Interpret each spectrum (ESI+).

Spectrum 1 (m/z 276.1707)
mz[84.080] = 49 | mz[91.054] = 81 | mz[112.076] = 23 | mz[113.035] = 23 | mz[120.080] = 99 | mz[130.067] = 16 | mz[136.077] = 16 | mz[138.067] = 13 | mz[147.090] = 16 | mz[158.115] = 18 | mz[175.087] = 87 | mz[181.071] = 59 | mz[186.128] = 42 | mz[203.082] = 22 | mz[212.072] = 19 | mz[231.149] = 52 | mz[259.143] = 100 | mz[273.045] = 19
Likely formula C15H21N3O2 ([M+H]+, ion C15H22N3O2+). It comes off at 1.0 min.
Peaks: 84.080: C5H10N+; 91.054: C7H7+; 112.076: C6H10NO+; 113.035: C4H5N2O2+; 120.080: C8H10N+; 130.067: C9H8N+; 136.077: C8H10NO+; 138.067: C6H8N3O+; 147.090: C9H11N2+; 175.087: C10H11N2O+; 186.128: C13H16N+; 203.082: C11H11N2O2+; 231.149: C14H19N2O+; 259.143: C15H19N2O2+
Ranked candidates for C15H21N3O2 [M+H]+: 3-(4-aminobutyl)-6-benzylpiperazine-2,5-dione, NCCCCC1NC(=O)C(Cc2ccccc2)NC1=O (0.17); CC(C)(N)CC1NC(=O)C(Cc2ccccc2)NC1=O (in silico) (0.05); other (0.78)

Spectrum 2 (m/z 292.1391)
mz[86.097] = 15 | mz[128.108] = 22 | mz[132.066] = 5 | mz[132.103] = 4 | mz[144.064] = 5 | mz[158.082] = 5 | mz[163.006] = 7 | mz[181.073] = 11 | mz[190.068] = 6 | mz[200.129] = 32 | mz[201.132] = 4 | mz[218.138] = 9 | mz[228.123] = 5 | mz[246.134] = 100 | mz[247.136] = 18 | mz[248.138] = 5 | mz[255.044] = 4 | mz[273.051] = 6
Likely formula C12H21NO7 ([M+H]+, ion C12H22NO7+). It comes off at 1.0 min.
Peaks: 86.097: C5H12N+; 128.108: C7H14NO+; 132.066: C5H10NO3+; 132.103: C6H14NO2+; 144.064: C6H10NO3+; 158.082: C7H12NO3+; 190.068: C7H12NO5+; 200.129: C10H18NO3+; 218.138: C10H20NO4+; 228.123: C11H18NO4+; 246.134: C11H20NO5+

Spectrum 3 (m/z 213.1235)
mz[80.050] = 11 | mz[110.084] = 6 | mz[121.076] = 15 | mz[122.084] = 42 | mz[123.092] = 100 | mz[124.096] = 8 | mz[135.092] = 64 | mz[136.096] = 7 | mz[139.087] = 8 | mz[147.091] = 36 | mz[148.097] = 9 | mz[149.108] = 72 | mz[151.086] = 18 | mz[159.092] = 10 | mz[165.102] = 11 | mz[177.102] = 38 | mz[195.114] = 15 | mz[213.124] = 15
Likely formula C10H16N2O3 ([M+H]+, ion C10H17N2O3+). It comes off at 1.0 min.
Peaks: 80.050: C5H6N+; 121.076: C7H9N2+; 123.092: C7H11N2+; 135.092: C8H11N2+; 139.087: C7H11N2O+; 147.091: C9H11N2+; 149.108: C9H13N2+; 151.086: C8H11N2O+; 159.092: C10H11N2+; 165.102: C9H13N2O+; 177.102: C10H13N2O+; 195.114: C10H15N2O2+; 213.124: C10H17N2O3+ (precursor)
Ranked candidates for C10H16N2O3 [M+H]+: 4-(5,6-dimethylpyrazin-2-yl)butane-1,2,3-triol, Cc1ncc(CC(O)C(O)CO)nc1C (0.13); Cc1cnc(C)c(CC(O)C(O)CO)n1 (in silico) (0.06); Cc1cnc(CC(O)C(O)CO)c(C)n1 (in silico) (0.03); other (0.78)

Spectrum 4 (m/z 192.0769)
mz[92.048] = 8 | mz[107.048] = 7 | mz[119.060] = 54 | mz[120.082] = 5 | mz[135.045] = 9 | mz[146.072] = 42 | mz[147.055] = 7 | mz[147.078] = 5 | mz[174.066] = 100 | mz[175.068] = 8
Likely formula C9H9N3O2 ([M+H]+, ion C9H10N3O2+). It comes off at 1.5 min.
Peaks: 92.048: C6H6N+; 107.048: C7H7O+; 119.060: C7H7N2+; 120.082: C8H10N+; 135.045: C8H7O2+; 146.072: C8H8N3+; 147.055: C8H7N2O+; 174.066: C9H8N3O+

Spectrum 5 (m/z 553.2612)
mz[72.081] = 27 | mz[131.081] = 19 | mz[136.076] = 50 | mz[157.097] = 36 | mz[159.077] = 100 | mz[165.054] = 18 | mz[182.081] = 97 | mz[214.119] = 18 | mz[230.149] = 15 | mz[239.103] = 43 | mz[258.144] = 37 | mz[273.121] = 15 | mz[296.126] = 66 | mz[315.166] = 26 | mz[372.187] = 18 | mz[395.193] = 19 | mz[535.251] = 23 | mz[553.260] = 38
Likely formula C24H36N6O9 ([M+H]+, ion C24H37N6O9+). It comes off at 2.7 min.
Peaks: 72.081: C4H10N+; 131.081: C5H11N2O2+; 136.076: C8H10NO+; 157.097: C7H13N2O2+; 159.077: C6H11N2O3+; 165.054: C9H9O3+; 182.081: C9H12NO3+; 214.119: C9H16N3O3+; 230.149: C10H20N3O3+; 258.144: C11H20N3O4+; 535.251: C24H35N6O8+; 553.260: C24H37N6O9+ (precursor)
Ranked candidates for C24H36N6O9 [M+H]+: CC(C)C(NC(=O)CNC(=O)C(N)C(C)O)C(=O)NCC(=O)NCC(=O)NC(Cc1ccc(O)cc1)C(=O)O (in silico) (0.16); other (0.84)

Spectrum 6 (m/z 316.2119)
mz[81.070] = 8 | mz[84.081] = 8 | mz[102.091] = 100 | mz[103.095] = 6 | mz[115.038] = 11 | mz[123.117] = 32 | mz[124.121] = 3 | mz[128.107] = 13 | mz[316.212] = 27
Likely formula C16H29NO5 ([M+H]+, ion C16H30NO5+). It comes off at 2.7 min.
Peaks: 81.070: C6H9+; 84.081: C5H10N+; 102.091: C5H12NO+; 115.038: C5H7O3+; 123.117: C9H15+; 128.107: C7H14NO+; 316.212: C16H30NO5+ (precursor)
Ranked candidates for C16H29NO5 [M+H]+: COC(=O)CCC(=O)OCCN1C(C)(C)CC(O)CC1(C)C (0.11); CC1(C)CC(OC(=O)CCCC(=O)O)CC(C)(C)N1CCO (in silico) (0.03); COC(=O)CCC(=O)OC1CC(C)(C)N(CCO)C(C)(C)C1 (in silico) (0.03); other (0.83)

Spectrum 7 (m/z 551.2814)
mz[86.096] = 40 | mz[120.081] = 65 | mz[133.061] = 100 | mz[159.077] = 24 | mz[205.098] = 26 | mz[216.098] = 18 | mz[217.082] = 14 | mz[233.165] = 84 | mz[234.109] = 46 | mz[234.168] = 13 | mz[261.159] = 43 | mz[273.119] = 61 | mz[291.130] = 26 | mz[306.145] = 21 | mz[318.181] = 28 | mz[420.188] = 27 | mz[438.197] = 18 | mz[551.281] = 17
Likely formula C25H38N6O8 ([M+H]+, ion C25H39N6O8+). It comes off at 2.9 min.
Peaks: 86.096: C5H12N+; 120.081: C8H10N+; 133.061: C4H9N2O3+; 159.077: C6H11N2O3+; 205.098: C11H13N2O2+; 216.098: C8H14N3O4+; 233.165: C14H21N2O+; 261.159: C15H21N2O2+; 306.145: C15H20N3O4+; 551.281: C25H39N6O8+ (precursor)
Ranked candidates for C25H38N6O8 [M+H]+: CCC(C)C(N)C(=O)NC(Cc1ccccc1)C(=O)NCC(=O)NC(C(=O)NC(CC(N)=O)C(=O)O)C(C)O (in silico) (0.11); other (0.89)

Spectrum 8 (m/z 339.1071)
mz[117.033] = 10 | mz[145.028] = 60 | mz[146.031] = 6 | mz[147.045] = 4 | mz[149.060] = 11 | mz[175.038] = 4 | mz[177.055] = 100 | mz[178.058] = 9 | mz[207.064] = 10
The ion is C16H19O8+. Likely class: Cinnamic acids and derivatives. It comes off at 3.0 min.
Peaks: 117.033: C8H5O+; 145.028: C9H5O2+; 149.060: C9H9O2+; 175.038: C10H7O3+; 177.055: C10H9O3+; 207.064: C11H11O4+

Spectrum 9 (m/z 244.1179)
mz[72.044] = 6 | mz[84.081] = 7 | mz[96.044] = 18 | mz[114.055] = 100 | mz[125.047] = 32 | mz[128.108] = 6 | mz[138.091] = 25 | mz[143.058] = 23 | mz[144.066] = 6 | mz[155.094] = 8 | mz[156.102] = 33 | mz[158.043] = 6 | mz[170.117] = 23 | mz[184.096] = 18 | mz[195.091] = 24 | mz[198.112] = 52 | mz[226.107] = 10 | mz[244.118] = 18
The ion is C11H18NO5+. It comes off at 3.0 min.
Peaks: 72.044: C3H6NO+; 84.081: C5H10N+; 96.044: C5H6NO+; 114.055: C5H8NO2+; 128.108: C7H14NO+; 138.091: C8H12NO+; 144.066: C6H10NO3+; 156.102: C8H14NO2+; 158.043: C6H8NO4+; 170.117: C9H16NO2+; 184.096: C9H14NO3+; 198.112: C10H16NO3+; 226.107: C11H16NO4+; 244.118: C11H18NO5+ (precursor)

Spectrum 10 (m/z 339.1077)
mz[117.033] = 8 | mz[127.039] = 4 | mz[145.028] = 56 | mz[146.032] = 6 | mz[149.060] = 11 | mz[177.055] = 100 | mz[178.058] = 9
The ion is C16H19O8+. It comes off at 3.0 min.
Peaks: 117.033: C8H5O+; 145.028: C9H5O2+; 149.060: C9H9O2+; 177.055: C10H9O3+

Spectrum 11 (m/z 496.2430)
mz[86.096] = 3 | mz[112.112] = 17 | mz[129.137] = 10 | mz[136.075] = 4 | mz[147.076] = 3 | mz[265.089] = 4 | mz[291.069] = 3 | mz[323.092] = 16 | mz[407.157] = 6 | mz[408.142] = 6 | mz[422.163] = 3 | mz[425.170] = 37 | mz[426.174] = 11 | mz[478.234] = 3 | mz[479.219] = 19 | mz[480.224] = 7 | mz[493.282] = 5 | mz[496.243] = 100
Likely formula C27H33N3O6 ([M+H]+, ion C27H34N3O6+). It comes off at 3.1 min.
Peaks: 86.096: C5H12N+; 112.112: C7H14N+; 129.137: C7H17N2+; 136.075: C8H10NO+; 147.076: C5H11N2O3+; 323.092: C19H15O5+; 407.157: C23H23N2O5+; 408.142: C23H22NO6+; 422.163: C24H24NO6+; 425.170: C23H25N2O6+; 478.234: C27H32N3O5+; 479.219: C27H31N2O6+
Ranked candidates for C27H33N3O6 [M+H]+: COc1ccc2cc1Oc1cc(cc(OC)c1O)C=CC(=O)NCCCCNCCCNC(=O)C=C2 (0.11); COc1cc2cc(OC)c1C=CC(=O)NCCCCNCCCNC(=O)C=Cc1ccc(O)c(c1)O2 (0.09); COc1c2ccc(c1OC)Oc1cc(ccc1O)C=CC(=O)NCCCNCCCCNC(=O)C=C2 (0.08); other (0.72)

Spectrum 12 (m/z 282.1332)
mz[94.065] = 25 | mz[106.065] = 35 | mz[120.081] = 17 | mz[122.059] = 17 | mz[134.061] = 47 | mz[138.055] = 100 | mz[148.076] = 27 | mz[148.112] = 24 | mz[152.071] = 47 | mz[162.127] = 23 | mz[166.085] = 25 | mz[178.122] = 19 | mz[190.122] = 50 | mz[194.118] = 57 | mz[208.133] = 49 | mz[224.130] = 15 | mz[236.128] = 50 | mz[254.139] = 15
Likely formula C14H19NO5 ([M+H]+, ion C14H20NO5+). It comes off at 3.3 min.
Peaks: 94.065: C6H8N+; 106.065: C7H8N+; 120.081: C8H10N+; 122.059: C7H8NO+; 134.061: C8H8NO+; 138.055: C7H8NO2+; 148.076: C9H10NO+; 148.112: C10H14N+; 152.071: C8H10NO2+; 162.127: C11H16N+; 166.085: C9H12NO2+; 178.122: C11H16NO+; 190.122: C12H16NO+; 194.118: C11H16NO2+; 208.133: C12H18NO2+; 236.128: C13H18NO3+; 254.139: C13H20NO4+

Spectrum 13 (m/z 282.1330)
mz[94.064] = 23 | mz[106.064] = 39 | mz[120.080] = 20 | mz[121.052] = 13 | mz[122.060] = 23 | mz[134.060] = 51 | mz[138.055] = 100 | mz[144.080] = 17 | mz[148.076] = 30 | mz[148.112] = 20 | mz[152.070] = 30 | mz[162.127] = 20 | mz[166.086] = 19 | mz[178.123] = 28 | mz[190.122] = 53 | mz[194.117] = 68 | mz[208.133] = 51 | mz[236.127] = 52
Likely formula C14H19NO5 ([M+H]+, ion C14H20NO5+). It comes off at 3.3 min.
Peaks: 94.064: C6H8N+; 106.064: C7H8N+; 120.080: C8H10N+; 122.060: C7H8NO+; 134.060: C8H8NO+; 138.055: C7H8NO2+; 144.080: C10H10N+; 148.076: C9H10NO+; 148.112: C10H14N+; 152.070: C8H10NO2+; 162.127: C11H16N+; 166.086: C9H12NO2+; 178.123: C11H16NO+; 190.122: C12H16NO+; 194.117: C11H16NO2+; 208.133: C12H18NO2+; 236.127: C13H18NO3+

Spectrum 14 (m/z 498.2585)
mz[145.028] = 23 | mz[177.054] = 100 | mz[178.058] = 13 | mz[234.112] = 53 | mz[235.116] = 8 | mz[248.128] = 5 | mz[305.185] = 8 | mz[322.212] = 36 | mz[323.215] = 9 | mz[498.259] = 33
Di-feruloyl-spermidine, COc1cc(C=CC(=O)NCCCCNCCCNC(=O)C=Cc2ccc(O)c(OC)c2)ccc1O or a close isomer (C27H35N3O6, [M+H]+). It comes off at 3.5 min.
Peaks: 145.028: C9H5O2+; 177.054: C10H9O3+; 234.112: C13H16NO3+; 248.128: C14H18NO3+; 498.259: C27H36N3O6+ (precursor)
Ranked candidates for C27H35N3O6 [M+H]+: Di-feruloyl-spermidine, COc1cc(C=CC(=O)NCCCCNCCCNC(=O)C=Cc2ccc(O)c(OC)c2)ccc1O (0.41); COc1cc(C=CC(=O)NCCCN(CCCCN)C(=O)C=Cc2ccc(O)c(OC)c2)ccc1O (0.14); COc1cc(C=CC(=O)NCCCCN(CCCN)C(=O)C=Cc2ccc(O)c(OC)c2)ccc1O (0.10); other (0.35)

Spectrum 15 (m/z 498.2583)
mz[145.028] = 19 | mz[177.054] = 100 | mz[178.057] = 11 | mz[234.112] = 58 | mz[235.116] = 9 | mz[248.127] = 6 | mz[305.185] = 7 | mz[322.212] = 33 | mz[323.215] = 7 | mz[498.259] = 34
Di-feruloyl-spermidine, COc1cc(C=CC(=O)NCCCCNCCCNC(=O)C=Cc2ccc(O)c(OC)c2)ccc1O or a close isomer (C27H35N3O6, [M+H]+). It comes off at 3.5 min.
Peaks: 145.028: C9H5O2+; 177.054: C10H9O3+; 234.112: C13H16NO3+; 248.127: C14H18NO3+; 498.259: C27H36N3O6+ (precursor)
Ranked candidates for C27H35N3O6 [M+H]+: Di-feruloyl-spermidine, COc1cc(C=CC(=O)NCCCCNCCCNC(=O)C=Cc2ccc(O)c(OC)c2)ccc1O (0.41); COc1cc(C=CC(=O)NCCCN(CCCCN)C(=O)C=Cc2ccc(O)c(OC)c2)ccc1O (0.14); COc1cc(C=CC(=O)NCCCCN(CCCN)C(=O)C=Cc2ccc(O)c(OC)c2)ccc1O (0.10); other (0.35)

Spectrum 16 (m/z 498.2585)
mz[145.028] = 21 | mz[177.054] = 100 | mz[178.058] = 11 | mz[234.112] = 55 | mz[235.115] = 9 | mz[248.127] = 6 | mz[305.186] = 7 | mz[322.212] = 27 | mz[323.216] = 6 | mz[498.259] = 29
Di-feruloyl-spermidine, COc1cc(C=CC(=O)NCCCCNCCCNC(=O)C=Cc2ccc(O)c(OC)c2)ccc1O or a close isomer (C27H35N3O6, [M+H]+). It comes off at 3.6 min.
Peaks: 145.028: C9H5O2+; 177.054: C10H9O3+; 234.112: C13H16NO3+; 248.127: C14H18NO3+; 322.212: C17H28N3O3+; 498.259: C27H36N3O6+ (precursor)
Ranked candidates for C27H35N3O6 [M+H]+: Di-feruloyl-spermidine, COc1cc(C=CC(=O)NCCCCNCCCNC(=O)C=Cc2ccc(O)c(OC)c2)ccc1O (0.41); COc1cc(C=CC(=O)NCCCN(CCCCN)C(=O)C=Cc2ccc(O)c(OC)c2)ccc1O (0.14); COc1cc(C=CC(=O)NCCCCN(CCCN)C(=O)C=Cc2ccc(O)c(OC)c2)ccc1O (0.10); other (0.35)

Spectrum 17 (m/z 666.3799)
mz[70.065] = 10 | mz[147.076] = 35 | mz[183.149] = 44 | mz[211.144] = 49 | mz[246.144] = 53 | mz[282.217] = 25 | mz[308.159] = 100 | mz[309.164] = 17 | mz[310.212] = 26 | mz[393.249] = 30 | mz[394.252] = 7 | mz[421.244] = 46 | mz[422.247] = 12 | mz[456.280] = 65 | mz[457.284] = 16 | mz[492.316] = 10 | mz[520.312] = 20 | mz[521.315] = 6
Likely formula C31H51N7O9 ([M+H]+, ion C31H52N7O9+). It comes off at 3.6 min.
Peaks: 70.065: C4H8N+; 147.076: C5H11N2O3+; 183.149: C10H19N2O+; 211.144: C11H19N2O2+; 282.217: C15H28N3O2+

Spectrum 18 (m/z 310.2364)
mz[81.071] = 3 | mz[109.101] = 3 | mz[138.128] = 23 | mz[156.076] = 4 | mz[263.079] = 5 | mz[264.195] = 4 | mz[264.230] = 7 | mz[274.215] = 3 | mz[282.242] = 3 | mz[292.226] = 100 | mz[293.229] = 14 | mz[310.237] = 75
The ion is C18H32NO3+. It comes off at 4.2 min.
Peaks: 138.128: C9H16N+; 264.195: C16H26NO2+; 264.230: C17H30NO+; 292.226: C18H30NO2+; 310.237: C18H32NO3+ (precursor)

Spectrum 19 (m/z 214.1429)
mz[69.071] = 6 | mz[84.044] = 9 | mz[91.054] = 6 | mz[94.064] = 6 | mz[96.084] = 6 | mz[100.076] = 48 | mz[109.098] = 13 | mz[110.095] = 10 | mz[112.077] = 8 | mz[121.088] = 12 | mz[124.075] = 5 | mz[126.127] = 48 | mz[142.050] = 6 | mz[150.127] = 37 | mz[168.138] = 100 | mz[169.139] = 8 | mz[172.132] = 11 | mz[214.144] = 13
Likely formula C11H19NO3 ([M+H]+, ion C11H20NO3+). It comes off at 4.3 min.
Peaks: 69.071: C5H9+; 84.044: C4H6NO+; 91.054: C7H7+; 94.064: C6H8N+; 100.076: C5H10NO+; 110.095: C7H12N+; 112.077: C6H10NO+; 124.075: C7H10NO+; 126.127: C8H16N+; 142.050: C6H8NO3+; 150.127: C10H16N+; 168.138: C10H18NO+; 172.132: C9H18NO2+; 214.144: C11H20NO3+ (precursor)
Ranked candidates for C11H19NO3 [M+H]+: 4-methyl-2-[[(Z)-4-oxopent-2-en-2-yl]amino]pentanoic acid, CC(=O)C=C(C)NC(CC(C)C)C(=O)O (0.15); CCC(C)C(NC(C)=CC(C)=O)C(=O)O (in silico) (0.09); other (0.76)

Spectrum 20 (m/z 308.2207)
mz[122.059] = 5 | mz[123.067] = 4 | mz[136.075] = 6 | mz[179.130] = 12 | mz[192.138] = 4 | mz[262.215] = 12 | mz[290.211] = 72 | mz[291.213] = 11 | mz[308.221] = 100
Likely formula C18H29NO3 ([M+H]+, ion C18H30NO3+). It comes off at 4.3 min.
Peaks: 122.059: C7H8NO+; 136.075: C8H10NO+; 192.138: C12H18NO+; 262.215: C17H28NO+; 290.211: C18H28NO2+; 308.221: C18H30NO3+ (precursor)
Ranked candidates for C18H29NO3 [M+H]+: 1-hydroxy-12-(5-hydroxy-6-methylpyridin-2-yl)dodecan-6-one, Cc1nc(CCCCCCC(=O)CCCCCO)ccc1O (0.07); CCCCCc1nc(CCCCCCCC(=O)O)ccc1O (in silico) (0.06); other (0.87)

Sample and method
Source given for the study: food metagenome
Mass spectrometer: maXis
Preparation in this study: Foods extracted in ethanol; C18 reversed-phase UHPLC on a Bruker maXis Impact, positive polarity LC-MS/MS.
Study design: Untargeted LC-MS/MS metabolomics of simple and complex foods extracted in ethanol, part of a global food survey (plate 1). Samples were run at different dilutions alongside solvent blanks and standard mixes.
Material: food
Method: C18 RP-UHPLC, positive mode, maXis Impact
Extract: ethanol
Dose: 1x dilution
Study: FOOD Project - Plate 1
